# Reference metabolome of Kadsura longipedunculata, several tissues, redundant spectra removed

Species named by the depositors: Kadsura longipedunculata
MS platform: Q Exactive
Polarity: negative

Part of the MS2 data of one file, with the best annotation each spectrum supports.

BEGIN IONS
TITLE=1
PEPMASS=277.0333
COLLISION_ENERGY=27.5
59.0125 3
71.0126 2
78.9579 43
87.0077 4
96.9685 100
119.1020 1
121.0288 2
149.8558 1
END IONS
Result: Not annotated.

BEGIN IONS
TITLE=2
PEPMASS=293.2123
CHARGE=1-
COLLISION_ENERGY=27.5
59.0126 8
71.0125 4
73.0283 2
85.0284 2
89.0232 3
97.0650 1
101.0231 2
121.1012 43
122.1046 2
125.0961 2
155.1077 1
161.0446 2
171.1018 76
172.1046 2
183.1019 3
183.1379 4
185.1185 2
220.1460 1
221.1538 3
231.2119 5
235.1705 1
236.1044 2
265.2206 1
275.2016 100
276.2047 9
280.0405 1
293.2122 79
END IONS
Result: C18H30O3, seen as [M-H]-: FA 18:3;O. Compound class: fatty acid.
Fragment ions: 171.1018: C9H15O3-; 185.1185: C10H17O3-; 231.2119: C17H27-; 275.2016: C18H27O2-; 293.2122: C18H29O3- (precursor)

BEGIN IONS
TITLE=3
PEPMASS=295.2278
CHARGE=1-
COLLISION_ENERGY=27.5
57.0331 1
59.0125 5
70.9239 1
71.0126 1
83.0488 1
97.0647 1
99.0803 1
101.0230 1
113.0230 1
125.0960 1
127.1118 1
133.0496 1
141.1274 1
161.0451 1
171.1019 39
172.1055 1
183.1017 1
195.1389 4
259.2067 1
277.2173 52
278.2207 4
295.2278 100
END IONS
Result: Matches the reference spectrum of FA 18:2;O: C18H32O3, ion [M-H]-. Only the carbons, unsaturation and extra oxygens of the chain are known. (fatty acid).
Fragment ions: 171.1019: C9H15O3-; 277.2173: C18H29O2-; 295.2278: C18H31O3- (precursor)

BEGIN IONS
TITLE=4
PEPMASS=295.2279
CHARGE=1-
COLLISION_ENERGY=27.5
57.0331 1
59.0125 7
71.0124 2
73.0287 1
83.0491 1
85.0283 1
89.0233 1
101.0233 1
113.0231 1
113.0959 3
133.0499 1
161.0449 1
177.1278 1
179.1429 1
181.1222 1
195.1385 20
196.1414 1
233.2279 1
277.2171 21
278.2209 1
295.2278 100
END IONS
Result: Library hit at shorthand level: FA 18:2;O | C18H32O3 | [M-H]-. The places of the oxygens and of any double bond are not determined. (fatty acid).
Fragment ions: 177.1278: C12H17O-; 195.1385: C12H19O2-; 233.2279: C17H29-; 277.2171: C18H29O2-; 295.2278: C18H31O3- (precursor)

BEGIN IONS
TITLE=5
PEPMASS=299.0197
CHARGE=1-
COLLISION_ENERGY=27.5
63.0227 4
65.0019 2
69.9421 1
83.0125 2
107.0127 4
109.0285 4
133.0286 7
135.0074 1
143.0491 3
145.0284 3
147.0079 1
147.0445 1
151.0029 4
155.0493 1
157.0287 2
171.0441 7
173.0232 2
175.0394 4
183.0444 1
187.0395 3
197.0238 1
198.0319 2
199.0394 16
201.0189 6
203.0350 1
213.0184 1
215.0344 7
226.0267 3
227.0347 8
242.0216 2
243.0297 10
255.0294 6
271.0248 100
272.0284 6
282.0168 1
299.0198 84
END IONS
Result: Likely formula C15H8O7 ([M-H]-, ion C15H7O7-). Class: Isoflavonoids.
Fragment ions: 199.0394: C12H7O3-; 215.0344: C12H7O4-; 227.0347: C13H7O4-; 243.0297: C13H7O5-; 299.0198: C15H7O7- (precursor)
Chance of each structure for C15H8O7 [M-H]-: O=c1c2c(O)cc(O)cc2oc2oc3cc(O)c(O)cc3c12 (in silico) 0.12; Demethylwedelolactone, O=c1oc2cc(O)cc(O)c2c2oc3cc(O)c(O)cc3c12 0.05; Isodemethylwedelolactone, O=c1oc2c(O)cc(O)cc2c2oc3cc(O)c(O)cc3c12 0.04; other 0.79

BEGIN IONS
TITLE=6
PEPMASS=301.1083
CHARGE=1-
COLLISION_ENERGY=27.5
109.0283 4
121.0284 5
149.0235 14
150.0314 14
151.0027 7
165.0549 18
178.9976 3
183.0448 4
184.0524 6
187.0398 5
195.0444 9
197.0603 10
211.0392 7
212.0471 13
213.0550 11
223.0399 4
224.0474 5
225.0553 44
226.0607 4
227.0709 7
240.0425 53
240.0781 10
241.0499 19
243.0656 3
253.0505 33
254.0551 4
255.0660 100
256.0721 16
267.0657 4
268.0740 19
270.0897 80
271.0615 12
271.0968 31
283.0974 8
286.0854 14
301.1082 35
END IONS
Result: Likely formula C17H18O5 ([M-H]-, ion C17H17O5-).
Fragment ions: 149.0235: C8H5O3-; 150.0314: C8H6O3-•; 165.0549: C9H9O3-; 183.0448: C12H7O2-; 187.0398: C11H7O3-; 195.0444: C13H7O2-; 197.0603: C13H9O2-; 211.0392: C13H7O3-; 212.0471: C13H8O3-•; 213.0550: C13H9O3-; 225.0553: C14H9O3-; 227.0709: C14H11O3-; 240.0425: C14H8O4-•; 241.0499: C14H9O4-; 253.0505: C15H9O4-; 255.0660: C15H11O4-; 268.0740: C16H12O4-•; 270.0897: C16H14O4-•; 271.0615: C15H11O5-; 271.0968: C16H15O4-; 283.0974: C17H15O4-; 286.0854: C16H14O5-•; 301.1082: C17H17O5- (precursor)

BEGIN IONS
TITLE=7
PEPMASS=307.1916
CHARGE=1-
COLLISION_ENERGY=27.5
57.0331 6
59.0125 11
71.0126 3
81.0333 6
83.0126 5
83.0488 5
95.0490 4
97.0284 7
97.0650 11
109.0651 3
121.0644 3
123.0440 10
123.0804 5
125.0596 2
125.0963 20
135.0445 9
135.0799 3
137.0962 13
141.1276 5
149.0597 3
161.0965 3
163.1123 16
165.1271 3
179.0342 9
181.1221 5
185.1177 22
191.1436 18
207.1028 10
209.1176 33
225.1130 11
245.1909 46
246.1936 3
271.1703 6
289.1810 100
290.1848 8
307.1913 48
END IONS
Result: The ion is C18H27O4-.
Fragment ions: 97.0650: C6H9O-; 125.0963: C8H13O-; 135.0445: C8H7O2-; 141.1276: C9H17O-; 163.1123: C11H15O-; 179.0342: C9H7O4-; 185.1177: C10H17O3-; 191.1436: C13H19O-; 207.1028: C12H15O3-; 209.1176: C12H17O3-; 225.1130: C12H17O4-; 245.1909: C17H25O-; 271.1703: C18H23O2-; 289.1810: C18H25O3-; 307.1913: C18H27O4- (precursor)

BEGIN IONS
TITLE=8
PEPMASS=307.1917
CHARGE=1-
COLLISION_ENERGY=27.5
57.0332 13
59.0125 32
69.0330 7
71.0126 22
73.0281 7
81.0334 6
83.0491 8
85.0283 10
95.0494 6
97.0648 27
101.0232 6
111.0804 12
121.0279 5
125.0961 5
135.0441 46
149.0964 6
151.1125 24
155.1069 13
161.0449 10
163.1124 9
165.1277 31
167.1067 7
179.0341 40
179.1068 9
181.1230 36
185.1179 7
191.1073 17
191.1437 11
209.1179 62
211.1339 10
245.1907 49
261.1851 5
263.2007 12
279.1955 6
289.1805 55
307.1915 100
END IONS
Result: The ion is C18H27O4-.
Fragment ions: 95.0494: C6H7O-; 149.0964: C10H13O-; 151.1125: C10H15O-; 155.1069: C9H15O2-; 163.1124: C11H15O-; 165.1277: C11H17O-; 179.0341: C9H7O4-; 179.1068: C11H15O2-; 181.1230: C11H17O2-; 185.1179: C10H17O3-; 191.1073: C12H15O2-; 191.1437: C13H19O-; 209.1179: C12H17O3-; 211.1339: C12H19O3-; 245.1907: C17H25O-; 261.1851: C17H25O2-; 289.1805: C18H25O3-; 307.1915: C18H27O4- (precursor)

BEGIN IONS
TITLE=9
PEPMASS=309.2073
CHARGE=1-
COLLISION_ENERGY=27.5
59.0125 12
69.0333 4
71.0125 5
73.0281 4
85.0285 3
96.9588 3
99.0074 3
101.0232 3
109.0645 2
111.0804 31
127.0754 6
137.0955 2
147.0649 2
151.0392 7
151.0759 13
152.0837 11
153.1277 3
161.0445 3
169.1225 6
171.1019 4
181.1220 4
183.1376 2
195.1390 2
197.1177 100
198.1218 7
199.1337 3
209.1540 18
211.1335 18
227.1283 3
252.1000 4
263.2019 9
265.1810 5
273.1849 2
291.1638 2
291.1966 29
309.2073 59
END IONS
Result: The ion is C18H29O4-.
Fragment ions: 151.0392: C8H7O3-; 151.0759: C9H11O2-; 152.0837: C9H12O2-•; 169.1225: C10H17O2-; 197.1177: C11H17O3-; 209.1540: C13H21O2-; 211.1335: C12H19O3-; 263.2019: C17H27O2-; 265.1810: C16H25O3-; 291.1966: C18H27O3-; 309.2073: C18H29O4- (precursor)

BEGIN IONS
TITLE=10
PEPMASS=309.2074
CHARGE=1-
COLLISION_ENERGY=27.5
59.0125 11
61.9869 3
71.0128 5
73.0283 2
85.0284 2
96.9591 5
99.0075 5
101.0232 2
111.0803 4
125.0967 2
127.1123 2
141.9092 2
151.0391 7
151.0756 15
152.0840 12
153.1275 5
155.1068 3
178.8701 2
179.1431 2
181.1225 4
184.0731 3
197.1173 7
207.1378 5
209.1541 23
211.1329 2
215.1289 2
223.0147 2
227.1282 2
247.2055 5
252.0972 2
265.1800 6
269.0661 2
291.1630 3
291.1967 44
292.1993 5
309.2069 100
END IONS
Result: The ion is C18H29O4-.
Fragment ions: 125.0967: C8H13O-; 127.1123: C8H15O-; 151.0756: C9H11O2-; 152.0840: C9H12O2-•; 153.1275: C10H17O-; 155.1068: C9H15O2-; 181.1225: C11H17O2-; 197.1173: C11H17O3-; 209.1541: C13H21O2-; 215.1289: C11H19O4-; 227.1282: C12H19O4-; 265.1800: C16H25O3-; 291.1967: C18H27O3-; 309.2069: C18H29O4- (precursor)

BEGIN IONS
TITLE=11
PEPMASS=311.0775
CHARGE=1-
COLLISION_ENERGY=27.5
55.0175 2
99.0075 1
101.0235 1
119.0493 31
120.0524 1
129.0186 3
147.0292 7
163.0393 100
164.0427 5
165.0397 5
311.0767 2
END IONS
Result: Likely formula C14H16O8 ([M-H]-, ion C14H15O8-). Class: Cinnamic acids and derivatives.
Fragment ions: 119.0493: C8H7O-; 147.0292: C5H7O5-; 163.0393: C9H7O3-; 165.0397: C5H9O6-; 311.0767: C14H15O8- (precursor)

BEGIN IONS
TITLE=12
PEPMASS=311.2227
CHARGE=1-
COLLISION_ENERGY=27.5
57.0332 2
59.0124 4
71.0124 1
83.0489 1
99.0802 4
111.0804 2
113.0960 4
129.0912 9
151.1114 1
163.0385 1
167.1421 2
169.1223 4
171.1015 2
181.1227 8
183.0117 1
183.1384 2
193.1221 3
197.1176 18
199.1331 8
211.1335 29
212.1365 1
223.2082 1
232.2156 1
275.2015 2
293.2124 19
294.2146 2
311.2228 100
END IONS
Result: The ion is C18H31O4-.
Fragment ions: 129.0912: C7H13O2-; 181.1227: C11H17O2-; 183.1384: C11H19O2-; 197.1176: C11H17O3-; 199.1331: C11H19O3-; 211.1335: C12H19O3-; 275.2015: C18H27O2-; 293.2124: C18H29O3-; 311.2228: C18H31O4- (precursor)

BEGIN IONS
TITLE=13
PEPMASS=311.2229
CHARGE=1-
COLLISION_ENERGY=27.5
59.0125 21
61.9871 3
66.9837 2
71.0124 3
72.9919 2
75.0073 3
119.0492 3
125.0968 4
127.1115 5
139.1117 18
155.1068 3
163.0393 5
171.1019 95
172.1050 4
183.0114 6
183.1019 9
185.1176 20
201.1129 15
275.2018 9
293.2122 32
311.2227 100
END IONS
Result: The ion is C18H31O4-.
Fragment ions: 171.1019: C9H15O3-; 183.1019: C10H15O3-; 185.1176: C10H17O3-; 201.1129: C10H17O4-; 275.2018: C18H27O2-; 293.2122: C18H29O3-; 311.2227: C18H31O4- (precursor)

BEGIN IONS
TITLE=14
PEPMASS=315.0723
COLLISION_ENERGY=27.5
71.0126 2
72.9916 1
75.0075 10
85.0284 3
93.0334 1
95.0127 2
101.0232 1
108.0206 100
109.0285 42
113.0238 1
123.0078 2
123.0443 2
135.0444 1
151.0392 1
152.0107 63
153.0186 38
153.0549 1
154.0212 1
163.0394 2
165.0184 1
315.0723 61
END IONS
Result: Unknown.

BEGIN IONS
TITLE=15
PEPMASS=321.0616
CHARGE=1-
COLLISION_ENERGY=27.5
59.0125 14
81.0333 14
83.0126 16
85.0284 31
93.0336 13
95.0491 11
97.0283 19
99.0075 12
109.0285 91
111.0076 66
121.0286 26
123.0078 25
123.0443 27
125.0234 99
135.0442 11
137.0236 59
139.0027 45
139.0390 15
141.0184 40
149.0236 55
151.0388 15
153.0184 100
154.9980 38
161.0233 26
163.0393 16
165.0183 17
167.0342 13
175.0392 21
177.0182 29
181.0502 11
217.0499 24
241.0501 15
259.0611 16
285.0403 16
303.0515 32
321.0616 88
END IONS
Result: Likely formula C15H14O8 ([M-H]-, ion C15H13O8-).
Fragment ions: 121.0286: C7H5O2-; 123.0443: C7H7O2-; 135.0442: C8H7O2-; 137.0236: C7H5O3-; 141.0184: C6H5O4-; 149.0236: C8H5O3-; 153.0184: C7H5O4-; 163.0393: C9H7O3-; 167.0342: C8H7O4-; 175.0392: C10H7O3-; 181.0502: C9H9O4-; 217.0499: C12H9O4-; 241.0501: C14H9O4-; 259.0611: C14H11O5-; 285.0403: C15H9O6-; 303.0515: C15H11O7-; 321.0616: C15H13O8- (precursor)

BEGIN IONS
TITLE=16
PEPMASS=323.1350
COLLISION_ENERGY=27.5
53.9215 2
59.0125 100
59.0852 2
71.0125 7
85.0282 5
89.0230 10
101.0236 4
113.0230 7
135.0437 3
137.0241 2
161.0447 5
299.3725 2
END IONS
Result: Unassigned.

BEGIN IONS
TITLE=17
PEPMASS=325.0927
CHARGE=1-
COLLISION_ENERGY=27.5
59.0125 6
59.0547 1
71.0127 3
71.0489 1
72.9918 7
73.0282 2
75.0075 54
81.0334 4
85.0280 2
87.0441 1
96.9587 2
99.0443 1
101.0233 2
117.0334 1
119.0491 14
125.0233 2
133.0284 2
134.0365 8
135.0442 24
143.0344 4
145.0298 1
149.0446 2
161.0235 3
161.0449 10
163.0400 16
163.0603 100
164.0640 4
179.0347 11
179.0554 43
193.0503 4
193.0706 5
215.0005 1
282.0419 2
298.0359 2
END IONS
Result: Likely formula C15H18O8 ([M-H]-, ion C15H17O8-).
Fragment ions: 135.0442: C8H7O2-; 143.0344: C6H7O4-; 161.0449: C6H9O5-; 163.0400: C9H7O3-; 163.0603: C6H11O5-; 179.0347: C9H7O4-; 179.0554: C6H11O6-; 193.0503: C10H9O4-

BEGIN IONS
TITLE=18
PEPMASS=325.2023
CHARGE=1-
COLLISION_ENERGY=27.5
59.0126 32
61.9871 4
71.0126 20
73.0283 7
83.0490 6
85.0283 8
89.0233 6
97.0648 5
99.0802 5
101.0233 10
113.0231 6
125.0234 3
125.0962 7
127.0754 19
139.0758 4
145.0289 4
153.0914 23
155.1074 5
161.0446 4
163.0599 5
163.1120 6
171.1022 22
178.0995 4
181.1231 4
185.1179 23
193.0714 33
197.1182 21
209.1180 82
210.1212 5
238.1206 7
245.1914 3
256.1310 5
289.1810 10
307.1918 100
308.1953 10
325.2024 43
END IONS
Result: Likely formula C18H30O5 ([M-H]-, ion C18H29O5-).
Fragment ions: 139.0758: C8H11O2-; 153.0914: C9H13O2-; 155.1074: C9H15O2-; 163.1120: C11H15O-; 171.1022: C9H15O3-; 185.1179: C10H17O3-; 197.1182: C11H17O3-; 209.1180: C12H17O3-; 289.1810: C18H25O3-; 307.1918: C18H27O4-; 325.2024: C18H29O5- (precursor)
